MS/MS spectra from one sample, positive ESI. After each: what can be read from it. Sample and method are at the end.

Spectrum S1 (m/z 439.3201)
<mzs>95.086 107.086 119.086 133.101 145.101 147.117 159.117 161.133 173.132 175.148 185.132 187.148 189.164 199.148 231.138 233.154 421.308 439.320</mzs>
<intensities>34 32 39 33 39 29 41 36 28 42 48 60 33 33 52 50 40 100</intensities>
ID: Level 3: related to the [M+H]+ ion of 3-Hydroxy-11-ursen-28,13-olide, CC1CCC23CCC4(C)C5(C)CCC6C(C)(C)C(O)CCC6(C)C5C=CC4(OC2=O)C3C1C, with -CH4 (-16.0313 Da). So [M+H]+ of C29H42O3. The scaffold is a hypothesis. It comes off at 368 s.
Fragment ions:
- m/z 439.320 C29H43O3+ precursor
- m/z 231.138 C15H19O2+
- m/z 199.148 C15H19+
- m/z 189.164 C14H21+
- m/z 187.148 C14H19+
- m/z 185.132 C14H17+
- m/z 175.148 C13H19+
- m/z 173.132 C13H17+
- m/z 161.133 C12H17+
- m/z 159.117 C12H15+
- m/z 147.117 C11H15+
- m/z 145.101 C11H13+
- m/z 133.101 C10H13+
- m/z 119.086 C9H11+
- m/z 107.086 C8H11+
- m/z 95.086 C7H11+

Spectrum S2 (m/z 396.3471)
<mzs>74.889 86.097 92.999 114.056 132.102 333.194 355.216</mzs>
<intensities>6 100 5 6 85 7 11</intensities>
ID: The ion is C24H46NO3+. Likely class: Carboxylic acids and derivatives. It comes off at 424 s.
Fragment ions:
- m/z 132.102 C6H14NO2+
- m/z 114.056 C5H8NO2+
- m/z 86.097 C5H12N+

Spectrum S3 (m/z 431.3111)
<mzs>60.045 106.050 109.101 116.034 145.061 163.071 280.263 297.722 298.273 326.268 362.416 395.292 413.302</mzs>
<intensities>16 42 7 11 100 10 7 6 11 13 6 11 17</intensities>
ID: C22H43N2O6+; most likely C22H42N2O6 as [M+H]+. No structure assigned. Likely class: Carboxylic acids and derivatives. It comes off at 378 s.
Fragment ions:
- m/z 413.302 C22H41N2O5+ loss of H2O
- m/z 395.292 C22H39N2O4+ loss of 2 H2O
- m/z 280.263 C18H34NO+
- m/z 163.071 C5H11N2O4+
- m/z 145.061 C5H9N2O3+
- m/z 116.034 C4H6NO3+
- m/z 109.101 C8H13+
- m/z 106.050 C3H8NO3+
- m/z 60.045 C2H6NO+
Structure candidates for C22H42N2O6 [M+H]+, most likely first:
- 30% N-3-hydroxy-13-methyl-hexadecanoyl glycyl-serine, CC(C)CCCCCCCCCCCC(O)CC(=O)NCC(=O)NC(CO)C(=O)O
- 3% CCCCCCCCCCCCCCC(O)CC(=O)NCC(=O)NC(CO)C(=O)O (in silico)
- 3% CCCC(C)CCCCCCCCCC(O)CC(=O)NCC(=O)NC(CO)C(=O)O
- 64% none of these

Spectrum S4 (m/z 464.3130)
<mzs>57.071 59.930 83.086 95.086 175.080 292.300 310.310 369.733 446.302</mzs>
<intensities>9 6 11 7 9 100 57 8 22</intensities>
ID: Lipid LPE O-18:2 (C23H46NO6P, [M+H]+); chains and positions are not fixed. It comes off at 392 s.
Fragment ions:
- m/z 310.310 C20H40NO+
- m/z 292.300 C20H38N+
- m/z 95.086 C7H11+
- m/z 83.086 C6H11+
- m/z 57.071 C4H9+

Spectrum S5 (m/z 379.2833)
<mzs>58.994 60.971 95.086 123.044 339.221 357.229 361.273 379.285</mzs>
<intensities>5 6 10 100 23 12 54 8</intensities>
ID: The ion is C23H39O4+. It comes off at 414 s.
Fragment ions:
- m/z 379.285 C23H39O4+ precursor
- m/z 361.273 C23H37O3+ loss of H2O
- m/z 123.044 C7H7O2+
- m/z 95.086 C7H11+

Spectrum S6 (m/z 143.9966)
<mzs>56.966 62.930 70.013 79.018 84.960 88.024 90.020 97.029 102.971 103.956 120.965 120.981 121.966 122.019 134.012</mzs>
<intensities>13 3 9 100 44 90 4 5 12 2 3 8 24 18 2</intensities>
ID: Unassigned. It comes off at 396 s.

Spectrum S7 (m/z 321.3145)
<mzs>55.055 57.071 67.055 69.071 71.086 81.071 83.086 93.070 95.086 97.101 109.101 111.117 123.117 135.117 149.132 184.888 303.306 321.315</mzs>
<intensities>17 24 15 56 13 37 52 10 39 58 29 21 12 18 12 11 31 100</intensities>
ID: The ion is C22H41O+. Likely class: Fatty Acyls. It comes off at 543 s.
Fragment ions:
- m/z 321.315 C22H41O+ precursor
- m/z 303.306 C22H39+ loss of H2O
- m/z 149.132 C11H17+
- m/z 135.117 C10H15+
- m/z 123.117 C9H15+
- m/z 111.117 C8H15+
- m/z 109.101 C8H13+
- m/z 97.101 C7H13+
- m/z 95.086 C7H11+
- m/z 93.070 C7H9+
- m/z 83.086 C6H11+
- m/z 81.071 C6H9+
- m/z 71.086 C5H11+
- m/z 69.071 C5H9+
- m/z 67.055 C5H7+
- m/z 57.071 C4H9+
- m/z 55.055 C4H7+

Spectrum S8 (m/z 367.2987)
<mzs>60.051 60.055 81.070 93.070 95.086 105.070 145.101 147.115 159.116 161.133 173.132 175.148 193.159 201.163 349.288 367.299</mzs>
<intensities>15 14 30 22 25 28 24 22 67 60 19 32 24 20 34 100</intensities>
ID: The ion is C26H39O+. It comes off at 332 s.
Fragment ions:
- m/z 367.299 C26H39O+ precursor
- m/z 349.288 C26H37+ loss of H2O
- m/z 193.159 C13H21O+
- m/z 175.148 C13H19+
- m/z 173.132 C13H17+
- m/z 161.133 C12H17+
- m/z 159.116 C12H15+
- m/z 145.101 C11H13+
- m/z 105.070 C8H9+
- m/z 95.086 C7H11+
- m/z 93.070 C7H9+
- m/z 81.070 C6H9+

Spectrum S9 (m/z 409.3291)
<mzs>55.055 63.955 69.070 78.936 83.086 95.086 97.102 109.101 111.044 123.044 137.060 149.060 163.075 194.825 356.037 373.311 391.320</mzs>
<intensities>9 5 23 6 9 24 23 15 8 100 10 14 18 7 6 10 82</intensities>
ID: C25H45O4+; most likely C25H44O4 as [M+H]+. No structure assigned. Likely class: Fatty Acyls. It comes off at 401 s.
Fragment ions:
- m/z 391.320 C25H43O3+ loss of H2O
- m/z 373.311 C25H41O2+ loss of 2 H2O
- m/z 163.075 C10H11O2+
- m/z 149.060 C9H9O2+
- m/z 137.060 C8H9O2+
- m/z 123.044 C7H7O2+
- m/z 111.044 C6H7O2+
- m/z 109.101 C8H13+
- m/z 97.102 C7H13+
- m/z 95.086 C7H11+
- m/z 83.086 C6H11+
- m/z 69.070 C5H9+
- m/z 55.055 C4H7+

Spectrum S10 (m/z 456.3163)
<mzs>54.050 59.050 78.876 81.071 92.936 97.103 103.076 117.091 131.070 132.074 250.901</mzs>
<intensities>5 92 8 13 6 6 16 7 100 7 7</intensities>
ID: C21H46NO9+; most likely C21H42O9 as [M+NH4]+. No structure assigned. It comes off at 258 s.
Fragment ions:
- m/z 131.070 C6H11O3+
- m/z 117.091 C6H13O2+
- m/z 103.076 C5H11O2+
- m/z 81.071 C6H9+
- m/z 59.050 C3H7O+
Structure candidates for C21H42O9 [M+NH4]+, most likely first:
- 15% CC(O)COC(C)COC(C)COC(C)COC(C)COC(C)COC(C)C(=O)O (in silico)
- 5% CC(O)COC(C)COC(C)COC(C)COC(C)COC(C)COCCC(=O)O
- 80% none of these

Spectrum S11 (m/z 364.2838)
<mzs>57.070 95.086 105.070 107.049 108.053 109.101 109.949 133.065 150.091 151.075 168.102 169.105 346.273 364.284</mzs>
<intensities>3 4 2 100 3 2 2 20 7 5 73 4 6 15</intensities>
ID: C22H38NO3+; most likely C22H37NO3 as [M+H]+. No structure assigned. Likely class: Benzene and substituted derivatives. It comes off at 376 s.
Fragment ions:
- m/z 364.284 C22H38NO3+ precursor
- m/z 168.102 C9H14NO2+
- m/z 151.075 C9H11O2+
- m/z 150.091 C9H12NO+
- m/z 133.065 C9H9O+
- m/z 107.049 C7H7O+
- m/z 95.086 C7H11+
Structure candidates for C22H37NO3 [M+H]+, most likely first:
- 23% CCCCCCCCCCCCC(=O)NC(CO)Cc1ccc(O)cc1 (in silico)
- 77% none of these

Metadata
Sample origin: Rattus norvegicus
Instrument: Q Exactive
Preparation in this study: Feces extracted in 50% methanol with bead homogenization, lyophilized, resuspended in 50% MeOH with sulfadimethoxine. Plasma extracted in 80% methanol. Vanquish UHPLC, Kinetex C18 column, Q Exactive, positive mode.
Strain: Sprague Dawley
Treatment: control diet
Method: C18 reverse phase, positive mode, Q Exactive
Latitude and longitude as deposited: 42.06 N, 87.67 W
Extract: methanol-water methanol-water (1:1)
Material: feces
Time: time point 1
Dataset: ONR Primary - Stool and Plasma
Accession: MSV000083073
